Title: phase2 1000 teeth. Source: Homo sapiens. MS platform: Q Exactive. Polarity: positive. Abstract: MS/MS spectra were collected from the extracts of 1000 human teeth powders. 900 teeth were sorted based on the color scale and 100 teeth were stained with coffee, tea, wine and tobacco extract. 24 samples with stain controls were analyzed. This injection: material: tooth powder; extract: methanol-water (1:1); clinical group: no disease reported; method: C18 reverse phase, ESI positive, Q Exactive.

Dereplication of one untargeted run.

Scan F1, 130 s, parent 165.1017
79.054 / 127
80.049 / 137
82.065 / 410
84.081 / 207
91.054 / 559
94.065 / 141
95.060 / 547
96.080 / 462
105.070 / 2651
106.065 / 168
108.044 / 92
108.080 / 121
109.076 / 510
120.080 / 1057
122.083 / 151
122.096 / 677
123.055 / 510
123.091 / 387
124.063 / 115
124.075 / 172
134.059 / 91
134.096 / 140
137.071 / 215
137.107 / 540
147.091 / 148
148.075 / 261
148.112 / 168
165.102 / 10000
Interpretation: Composition C9H13N2O+; not identified further. Estimated probability 0.99.
Peak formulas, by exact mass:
  79.054 C6H7+
  80.049 C5H6N+
  82.065 C5H8N+
  84.081 C5H10N+
  91.054 C7H7+
  94.065 C6H8N+
  95.060 C5H7N2+
  96.080 C6H10N+
  105.070 C8H9+
  106.065 C7H8N+
  108.080 C7H10N+
  109.076 C6H9N2+
  120.080 C8H10N+
  122.096 C8H12N+
  123.055 C6H7N2O+
  123.091 C7H11N2+
  124.075 C7H10NO+
  137.071 C7H9N2O+
  137.107 C8H13N2+
  147.091 C9H11N2+
  148.075 C9H10NO+
  165.102 C9H13N2O+ (precursor)

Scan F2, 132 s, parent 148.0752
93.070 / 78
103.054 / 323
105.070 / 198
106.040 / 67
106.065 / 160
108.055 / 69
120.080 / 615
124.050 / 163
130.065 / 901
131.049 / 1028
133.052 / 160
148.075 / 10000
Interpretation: Composition C9H10NO+; not identified further. Estimated probability 0.99.
Peak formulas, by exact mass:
  93.070 C7H9+
  103.054 C8H7+
  105.070 C8H9+
  106.065 C7H8N+
  120.080 C8H10N+
  130.065 C9H8N+
  131.049 C9H7O+
  148.075 C9H10NO+ (precursor)

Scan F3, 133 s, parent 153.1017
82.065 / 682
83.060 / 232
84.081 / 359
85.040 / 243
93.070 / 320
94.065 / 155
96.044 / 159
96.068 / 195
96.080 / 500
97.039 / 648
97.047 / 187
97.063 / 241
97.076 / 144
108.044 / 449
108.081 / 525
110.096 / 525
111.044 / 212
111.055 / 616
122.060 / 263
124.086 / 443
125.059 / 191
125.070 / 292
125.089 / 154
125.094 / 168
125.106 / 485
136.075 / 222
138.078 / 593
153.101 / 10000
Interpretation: Composition C8H13N2O+; not identified further. Estimated probability 0.98.
Peak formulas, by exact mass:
  82.065 C5H8N+
  83.060 C4H7N2+
  84.081 C5H10N+
  85.040 C3H5N2O+
  93.070 C7H9+
  94.065 C6H8N+
  96.044 C5H6NO+
  96.080 C6H10N+
  97.039 C4H5N2O+
  97.076 C5H9N2+
  108.044 C6H6NO+
  108.081 C7H10N+
  110.096 C7H12N+
  111.055 C5H7N2O+
  122.060 C7H8NO+
  125.070 C6H9N2O+
  125.106 C7H13N2+
  136.075 C8H10NO+
  138.078 C7H10N2O+•
  153.101 C8H13N2O+ (precursor)
